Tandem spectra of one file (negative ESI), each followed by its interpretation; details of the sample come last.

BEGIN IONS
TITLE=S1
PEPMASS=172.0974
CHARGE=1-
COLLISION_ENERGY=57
172.0975 24 precursor
130.0866 100 C6H12NO2- (C2H2O lost)
128.1074 3
END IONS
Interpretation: Ion C8H14NO3-, likely [M-H]- of C8H15NO3; structure open. Likely class: Carboxylic acids and derivatives. Estimated probability 0.79. Elutes at 0.7 min.
Candidates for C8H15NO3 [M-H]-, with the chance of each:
  18% N-acetyl-l-leucine, CC(=O)NC(CC(C)C)C(=O)O
  8% N-Acetyl-allo-isoleucine, CCC(C)C(NC(C)=O)C(=O)O
  6% 6-Acetamidohexanoic acid, CC(=O)NCCCCCC(=O)O
  68% none of these

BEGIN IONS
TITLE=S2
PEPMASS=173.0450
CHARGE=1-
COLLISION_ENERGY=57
173.0455 100 precursor
155.0346 25 C7H7O4- (H2O lost)
152.9956 16
132.9902 12
130.0869 46
129.0551 68 C6H9O3- (CO2 lost)
111.0446 40 C6H7O2- (CH2O3 lost)
95.9713 9
83.0494 19 C5H7O- (C2H2O4 lost)
79.0591 11
59.0128 13 C2H3O2-
57.0337 26 C3H5O-
END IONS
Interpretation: The ion is C7H9O5-. Estimated probability 0.99. Elutes at 0.9 min.

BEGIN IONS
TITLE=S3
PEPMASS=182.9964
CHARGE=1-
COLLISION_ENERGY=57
182.9955 27 precursor
143.1030 6
139.0908 7
139.0512 6
112.9845 5
101.0234 6 C4H5O3- (H2O3S lost)
80.9643 100 HO3S-
79.9565 16
68.9944 7
END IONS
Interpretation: Ion C4H7O6S-, likely [M-H]- of C4H8O6S; structure open. Estimated probability 0.95. Elutes at 1.5 min.
Candidates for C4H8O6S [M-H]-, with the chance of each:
  17% 2-hydroxy-4-sulfobutanoic acid, O=C(O)C(O)CCS(=O)(=O)O
  83% none of these

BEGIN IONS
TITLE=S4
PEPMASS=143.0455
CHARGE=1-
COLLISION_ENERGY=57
143.0485 35
113.0347 100 C4H5N2O2- (CH2O lost)
111.0197 28 C4H3N2O2- (CH4O lost)
99.0191 30 C3H3N2O2- (C2H4O lost)
END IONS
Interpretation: Ion C5H7N2O3-, likely [M-H]- of C5H8N2O3; structure open. Estimated probability 0.98. Elutes at 1.8 min.
Candidates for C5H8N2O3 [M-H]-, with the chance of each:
  22% 3-(hydroxymethyl)piperazine-2,5-dione, O=C1CNC(=O)C(CO)N1
  78% none of these

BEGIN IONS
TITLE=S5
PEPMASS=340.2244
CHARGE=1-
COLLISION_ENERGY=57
340.2245 100 precursor
277.1093 9
183.1495 31 C10H19N2O-
130.0867 20 C6H12NO2-
115.0538 10 C9H7-
114.0548 13 C5H8NO2-
106.0122 9 C2H4NO4-
101.1058 9
82.0994 10
END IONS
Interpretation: Ion C17H30N3O4-, likely [M-H]- of C17H31N3O4; structure open. Estimated probability 0.94. Elutes at 2.1 min.

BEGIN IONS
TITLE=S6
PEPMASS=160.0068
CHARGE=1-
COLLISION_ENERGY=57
160.0068 13 precursor
116.0167 100 C4H6NOS- (CO2 lost)
95.0631 3
87.9312 3
72.9743 10 C2HOS- (C3H5NO2 lost)
END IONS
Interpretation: Ion C5H6NO3S-, likely [M-H]- of C5H7NO3S; structure open. Estimated probability 0.99. Elutes at 2.2 min.
Candidates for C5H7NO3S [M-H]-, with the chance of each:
  14% 5-oxothiomorpholine-3-carboxylic acid, O=C1CSCC(C(=O)O)N1
  3% 3-sulfanylidenemorpholine-2-carboxylic acid, O=C(O)C1OCCNC1=S
  83% none of these

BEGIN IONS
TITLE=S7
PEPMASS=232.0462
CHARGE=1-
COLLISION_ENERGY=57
232.0462 66 precursor
214.0352 29 C8H8NO6- (H2O lost)
187.9417 57
180.1279 9
175.9418 24
170.0457 8 C7H8NO4- (CH2O3 lost)
144.9225 13
144.0295 93 C5H6NO4- (C3H4O3 lost)
143.9517 17
126.0557 8 C6H8NO2-
120.1583 8
116.9276 35
115.9196 54
103.8480 7
100.0396 92 C4H6NO2-
99.9250 100
87.0079 100 C3H3O3-
END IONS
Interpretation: Ion C8H10NO7-, likely [M-H]- of C8H11NO7; structure open. Estimated probability 0.98. Elutes at 2.6 min.

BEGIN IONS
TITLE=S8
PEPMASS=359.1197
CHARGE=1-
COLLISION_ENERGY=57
263.9178 3
179.0555 100 C6H11O6-
161.0447 14 C6H9O5-
131.0342 7 C5H7O4-
125.9087 3
89.0236 8 C3H5O3-
88.0341 3
85.0285 12 C4H5O2-
72.9921 3
71.0128 5 C3H3O2-
59.0128 7 C2H3O2-
50.8952 3
END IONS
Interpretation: The ion is C12H23O12-. Likely class: Organooxygen compounds. Estimated probability 0.99. Elutes at 2.7 min.

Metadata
MS platform: Thermo Q Exactive HF hybrid Orbitrap
Study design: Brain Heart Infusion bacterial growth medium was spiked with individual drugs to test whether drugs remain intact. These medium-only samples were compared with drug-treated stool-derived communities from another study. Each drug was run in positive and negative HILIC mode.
Medium: Brain Heart Infusion
Run type: medium control
Material: bacterial growth medium
Treatment: Aripiprazole
Dose: 20 µM
Title: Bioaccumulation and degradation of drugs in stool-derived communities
